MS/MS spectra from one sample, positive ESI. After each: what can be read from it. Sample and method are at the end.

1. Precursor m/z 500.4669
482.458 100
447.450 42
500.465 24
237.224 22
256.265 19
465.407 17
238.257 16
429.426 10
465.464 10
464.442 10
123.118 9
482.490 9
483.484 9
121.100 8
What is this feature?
Tentative composition C30H62NO4+. Elutes at 10.1 min.
Assigned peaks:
  m/z 121.100 C9H13+
  m/z 123.118 C9H15+
  m/z 237.224 C16H29O+
  m/z 256.265 C16H34NO+
  m/z 429.426 C27H57O3+
  m/z 464.442 C30H58NO2+
  m/z 482.458 C30H60NO3+
  m/z 500.465 C30H62NO4+ precursor

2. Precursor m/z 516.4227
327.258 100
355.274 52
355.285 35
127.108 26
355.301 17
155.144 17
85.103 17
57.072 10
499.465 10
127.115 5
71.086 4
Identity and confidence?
Ion formula C29H58NO6+; adduct and structure open. Class: Glycerolipids. Elutes at 10.1 min.
Assigned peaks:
  m/z 57.072 C4H9+
  m/z 85.103 C6H13+
  m/z 155.144 C10H19O+
  m/z 327.258 C19H35O4+
  m/z 355.285 C21H39O4+

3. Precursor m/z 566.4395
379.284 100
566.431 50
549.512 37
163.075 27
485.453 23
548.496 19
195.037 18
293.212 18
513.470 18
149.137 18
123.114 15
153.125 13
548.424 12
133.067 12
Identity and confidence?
triacylglycerol; TG 30:3; C33H56O6; [M+NH4]+. Only the total of carbons and double bonds is known. Elutes at 10.1 min.
Assigned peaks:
  m/z 133.067 C9H9O+
  m/z 163.075 C10H11O2+
  m/z 293.212 C18H29O3+
  m/z 379.284 C23H39O4+

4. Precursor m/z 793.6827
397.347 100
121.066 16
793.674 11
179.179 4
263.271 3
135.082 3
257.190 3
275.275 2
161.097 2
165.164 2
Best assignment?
Ion formula C56H89O2+; adduct and structure open. Elutes at 10.2 min.
Assigned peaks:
  m/z 121.066 C8H9O+
  m/z 397.347 C28H45O+

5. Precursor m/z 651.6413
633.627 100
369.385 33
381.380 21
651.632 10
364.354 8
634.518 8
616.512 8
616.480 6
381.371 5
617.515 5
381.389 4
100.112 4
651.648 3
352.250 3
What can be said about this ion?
C41H83N2O3+; most likely C41H82N2O3 as [M+H]+. No structure assigned. Class: Fatty Acyls. Elutes at 10.3 min.
Assigned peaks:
  m/z 369.385 C23H49N2O+
  m/z 381.371 C25H49O2+
  m/z 381.389 C24H49N2O+
  m/z 633.627 C41H81N2O2+
  m/z 651.648 C41H83N2O3+ precursor

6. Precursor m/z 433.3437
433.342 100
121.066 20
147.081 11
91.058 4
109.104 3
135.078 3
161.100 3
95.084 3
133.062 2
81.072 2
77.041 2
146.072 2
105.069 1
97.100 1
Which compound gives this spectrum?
Ion formula C29H46NaO+; adduct and structure open. Another ion of the same compound would help confirm this. Elutes at 10.4 min.
Assigned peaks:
  m/z 97.100 C7H13+
  m/z 121.066 C8H9O+
  m/z 133.062 C7H10NaO+
  m/z 135.078 C7H12NaO+
  m/z 147.081 C10H11O+
  m/z 433.342 C29H46NaO+ precursor

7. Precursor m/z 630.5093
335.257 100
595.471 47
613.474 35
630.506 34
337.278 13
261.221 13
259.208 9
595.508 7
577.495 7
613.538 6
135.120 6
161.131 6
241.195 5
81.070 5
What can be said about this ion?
Ion formula C39H68NO5+; adduct and structure open. Class: Glycerolipids. Elutes at 10.4 min.
Assigned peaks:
  m/z 81.070 C6H9+
  m/z 241.195 C18H25+
  m/z 259.208 C18H27O+
  m/z 261.221 C18H29O+
  m/z 335.257 C21H35O3+
  m/z 595.471 C39H63O4+
  m/z 630.506 C39H68NO5+ precursor

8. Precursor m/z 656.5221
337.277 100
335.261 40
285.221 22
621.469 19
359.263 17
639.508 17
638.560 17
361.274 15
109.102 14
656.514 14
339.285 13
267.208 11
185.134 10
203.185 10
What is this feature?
Ion formula C41H70NO5+; adduct and structure open. Class: Glycerolipids. Elutes at 10.5 min.
Assigned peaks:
  m/z 109.102 C8H13+
  m/z 185.134 C14H17+
  m/z 285.221 C20H29O+
  m/z 335.261 C21H35O3+
  m/z 361.274 C23H37O3+
  m/z 639.508 C41H67O5+

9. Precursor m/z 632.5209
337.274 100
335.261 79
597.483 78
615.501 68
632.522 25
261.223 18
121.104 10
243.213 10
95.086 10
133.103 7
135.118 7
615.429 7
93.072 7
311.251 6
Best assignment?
C39H70NO5+; most likely C39H66O5 as [M+NH4]+. No structure assigned. Class: Glycerolipids. Elutes at 10.7 min.
Assigned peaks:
  m/z 95.086 C7H11+
  m/z 133.103 C10H13+
  m/z 135.118 C10H15+
  m/z 243.213 C18H27+
  m/z 261.223 C18H29O+
  m/z 335.261 C21H35O3+
  m/z 337.274 C21H37O3+
  m/z 597.483 C39H65O4+
  m/z 615.501 C39H67O5+
  m/z 632.522 C39H70NO5+ precursor

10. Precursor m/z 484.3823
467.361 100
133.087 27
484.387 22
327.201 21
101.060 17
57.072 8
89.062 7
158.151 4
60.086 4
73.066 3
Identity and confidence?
C24H54NO8+; most likely C24H50O8 as [M+NH4]+. No structure assigned. Class: Organooxygen compounds. Elutes at 11.2 min.
Assigned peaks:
  m/z 57.072 C4H9+
  m/z 89.062 C4H9O2+
  m/z 101.060 C5H9O2+
  m/z 133.087 C6H13O3+
  m/z 327.201 C14H31O8+
  m/z 467.361 C24H51O8+
  m/z 484.387 C24H54NO8+ precursor
Possible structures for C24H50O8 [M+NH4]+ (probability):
  49% CCCCCCCCCCOCCOCCOCCOCCOCCOCCOCCO
  10% CC(C)CCCCCCCOCCOCCOCCOCCOCCOCCOCCO
  41% something else

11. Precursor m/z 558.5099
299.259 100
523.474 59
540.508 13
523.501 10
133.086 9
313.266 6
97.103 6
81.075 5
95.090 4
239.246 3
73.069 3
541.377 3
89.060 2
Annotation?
Fragments are those of a diacylglycerol. Mass fits DG 15:0_15:0, C33H64O5, as [M+NH4]+. The spectrum gives chain length, not branching or attachment site. Elutes at 11.3 min.
Assigned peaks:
  m/z 97.103 C7H13+
  m/z 299.259 C18H35O3+
  m/z 523.474 C33H63O4+

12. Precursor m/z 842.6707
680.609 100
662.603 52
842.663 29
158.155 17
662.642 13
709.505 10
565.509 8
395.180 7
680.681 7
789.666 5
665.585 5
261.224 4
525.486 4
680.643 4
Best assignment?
Ion formula C48H92NO10+; adduct and structure open. Class: Sphingolipids. Elutes at 11.4 min.
Assigned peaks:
  m/z 158.155 C9H20NO+
  m/z 261.224 C18H29O+
  m/z 525.486 C33H65O4+
  m/z 662.642 C43H84NO3+
  m/z 665.585 C45H77O3+

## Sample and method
MS platform: TripleTOF 5600
Sample metadata: run type: pooled QC; method: positive mode, TripleTOF 5600
Study: Nitrogen deposition soil samples
